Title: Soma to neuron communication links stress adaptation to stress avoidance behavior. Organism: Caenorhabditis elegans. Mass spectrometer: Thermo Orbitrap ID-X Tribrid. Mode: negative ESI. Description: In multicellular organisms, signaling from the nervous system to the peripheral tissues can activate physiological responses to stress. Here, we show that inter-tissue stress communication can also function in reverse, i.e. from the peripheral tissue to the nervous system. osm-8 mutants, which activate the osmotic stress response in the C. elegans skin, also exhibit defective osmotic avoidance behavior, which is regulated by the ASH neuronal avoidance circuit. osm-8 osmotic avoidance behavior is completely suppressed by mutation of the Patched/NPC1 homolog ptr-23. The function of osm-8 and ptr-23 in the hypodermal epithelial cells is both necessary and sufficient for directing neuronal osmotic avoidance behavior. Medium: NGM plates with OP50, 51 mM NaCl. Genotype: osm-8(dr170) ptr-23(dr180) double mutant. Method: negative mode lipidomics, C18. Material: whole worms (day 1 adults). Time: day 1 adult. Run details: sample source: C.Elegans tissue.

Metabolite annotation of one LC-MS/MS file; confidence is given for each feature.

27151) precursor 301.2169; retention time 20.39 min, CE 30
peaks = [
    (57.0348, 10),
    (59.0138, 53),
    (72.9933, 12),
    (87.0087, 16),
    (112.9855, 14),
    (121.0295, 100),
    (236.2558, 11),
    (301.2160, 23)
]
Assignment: Likely formula C20H30O2 ([M-H]-, ion C20H29O2-).
Fragment ions: 301.2160 C20H29O2- (precursor) | 121.0295 C7H5O2- (C13H24 lost) | 59.0138 C2H3O2- | 57.0348 C3H5O-

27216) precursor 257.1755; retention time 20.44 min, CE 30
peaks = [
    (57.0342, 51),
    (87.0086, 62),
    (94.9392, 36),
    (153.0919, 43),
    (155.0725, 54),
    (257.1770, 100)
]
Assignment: Composition C14H25O4-; not identified further.
Fragment ions: 257.1770 C14H25O4- (precursor) | 153.0919 C9H13O2- (C5H12O2 lost) | 87.0086 C3H3O3- (C11H22O lost) | 57.0342 C3H5O-

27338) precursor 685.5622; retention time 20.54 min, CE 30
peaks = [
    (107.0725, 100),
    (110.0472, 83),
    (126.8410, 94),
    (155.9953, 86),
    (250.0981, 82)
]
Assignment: No confident match or formula.

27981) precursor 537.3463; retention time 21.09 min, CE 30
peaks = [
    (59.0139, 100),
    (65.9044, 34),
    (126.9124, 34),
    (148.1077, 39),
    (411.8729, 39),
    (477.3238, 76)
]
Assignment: Not annotated.

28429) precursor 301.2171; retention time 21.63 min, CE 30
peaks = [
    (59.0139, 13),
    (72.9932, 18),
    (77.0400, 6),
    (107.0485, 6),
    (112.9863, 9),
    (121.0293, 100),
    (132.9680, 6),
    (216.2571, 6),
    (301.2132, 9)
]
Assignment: Likely formula C20H30O2 ([M-H]-, ion C20H29O2-).
Fragment ions: 121.0293 C7H5O2- (C13H24 lost) | 77.0400 C6H5- | 59.0139 C2H3O2-

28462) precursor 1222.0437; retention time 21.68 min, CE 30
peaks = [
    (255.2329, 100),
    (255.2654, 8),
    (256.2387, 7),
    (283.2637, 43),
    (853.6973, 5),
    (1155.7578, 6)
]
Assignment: No confident match or formula.

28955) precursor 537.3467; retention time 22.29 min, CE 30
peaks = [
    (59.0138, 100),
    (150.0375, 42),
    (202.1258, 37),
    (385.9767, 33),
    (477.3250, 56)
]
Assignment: No annotation.

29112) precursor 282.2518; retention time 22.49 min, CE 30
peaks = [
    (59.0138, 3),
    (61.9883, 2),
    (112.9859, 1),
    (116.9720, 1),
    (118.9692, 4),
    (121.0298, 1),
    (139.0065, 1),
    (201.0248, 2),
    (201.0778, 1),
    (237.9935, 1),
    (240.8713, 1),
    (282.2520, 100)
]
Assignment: Unknown.

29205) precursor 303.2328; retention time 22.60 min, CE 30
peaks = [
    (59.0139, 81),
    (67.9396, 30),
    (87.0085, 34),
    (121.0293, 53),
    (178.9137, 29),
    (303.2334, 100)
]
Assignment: Composition C20H31O2-; not identified further.
Fragment ions: 303.2334 C20H31O2- (precursor) | 121.0293 C7H5O2- (C13H26 lost) | 59.0139 C2H3O2-

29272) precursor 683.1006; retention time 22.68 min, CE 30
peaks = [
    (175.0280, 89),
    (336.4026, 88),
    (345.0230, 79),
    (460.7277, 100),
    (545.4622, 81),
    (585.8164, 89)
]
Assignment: Unassigned.

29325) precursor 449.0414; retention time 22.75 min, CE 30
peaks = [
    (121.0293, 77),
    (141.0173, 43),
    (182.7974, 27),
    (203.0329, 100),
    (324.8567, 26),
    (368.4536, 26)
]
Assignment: Unassigned.

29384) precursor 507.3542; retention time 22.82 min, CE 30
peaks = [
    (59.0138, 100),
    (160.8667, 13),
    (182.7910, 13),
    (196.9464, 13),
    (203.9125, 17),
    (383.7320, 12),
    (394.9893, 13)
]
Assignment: No annotation.

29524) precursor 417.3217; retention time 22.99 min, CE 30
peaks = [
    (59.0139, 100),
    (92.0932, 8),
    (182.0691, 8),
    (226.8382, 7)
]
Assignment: Composition C23H45O6-; not identified further.
Fragment ions: 59.0139 C2H3O2-

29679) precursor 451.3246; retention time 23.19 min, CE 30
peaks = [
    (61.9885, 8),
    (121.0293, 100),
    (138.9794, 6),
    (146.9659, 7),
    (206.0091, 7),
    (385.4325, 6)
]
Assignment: Unknown.

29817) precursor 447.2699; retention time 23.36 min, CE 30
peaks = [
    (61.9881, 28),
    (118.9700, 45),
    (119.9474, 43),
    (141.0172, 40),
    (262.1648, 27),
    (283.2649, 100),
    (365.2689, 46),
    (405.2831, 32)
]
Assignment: Unknown.

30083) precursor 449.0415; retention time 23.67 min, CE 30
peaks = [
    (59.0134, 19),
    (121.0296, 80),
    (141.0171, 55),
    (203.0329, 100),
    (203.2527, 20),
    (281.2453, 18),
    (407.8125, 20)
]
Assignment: Unknown.

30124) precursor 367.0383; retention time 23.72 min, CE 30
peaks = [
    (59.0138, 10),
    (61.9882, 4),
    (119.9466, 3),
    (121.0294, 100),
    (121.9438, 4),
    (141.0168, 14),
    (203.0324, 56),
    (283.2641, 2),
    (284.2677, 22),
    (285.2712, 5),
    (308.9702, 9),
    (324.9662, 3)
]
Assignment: Unassigned.

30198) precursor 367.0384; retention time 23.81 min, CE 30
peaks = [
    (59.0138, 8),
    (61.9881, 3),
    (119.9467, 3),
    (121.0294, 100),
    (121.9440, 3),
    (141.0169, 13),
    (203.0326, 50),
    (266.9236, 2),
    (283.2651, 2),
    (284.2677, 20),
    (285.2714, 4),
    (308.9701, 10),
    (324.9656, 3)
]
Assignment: Unassigned.

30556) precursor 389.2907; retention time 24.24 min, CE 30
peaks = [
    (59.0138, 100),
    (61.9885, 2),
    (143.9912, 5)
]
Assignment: Composition C21H41O6-; not identified further.
Fragment ions: 59.0138 C2H3O2-

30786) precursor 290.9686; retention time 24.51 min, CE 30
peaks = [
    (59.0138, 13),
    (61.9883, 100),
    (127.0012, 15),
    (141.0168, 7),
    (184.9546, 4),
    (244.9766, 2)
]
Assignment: No annotation.

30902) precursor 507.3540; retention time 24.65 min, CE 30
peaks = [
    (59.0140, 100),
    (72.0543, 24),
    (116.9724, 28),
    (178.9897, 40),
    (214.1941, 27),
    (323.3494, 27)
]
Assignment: No annotation.

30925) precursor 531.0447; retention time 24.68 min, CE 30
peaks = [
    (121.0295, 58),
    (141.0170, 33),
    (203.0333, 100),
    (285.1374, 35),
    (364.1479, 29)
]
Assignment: No annotation.
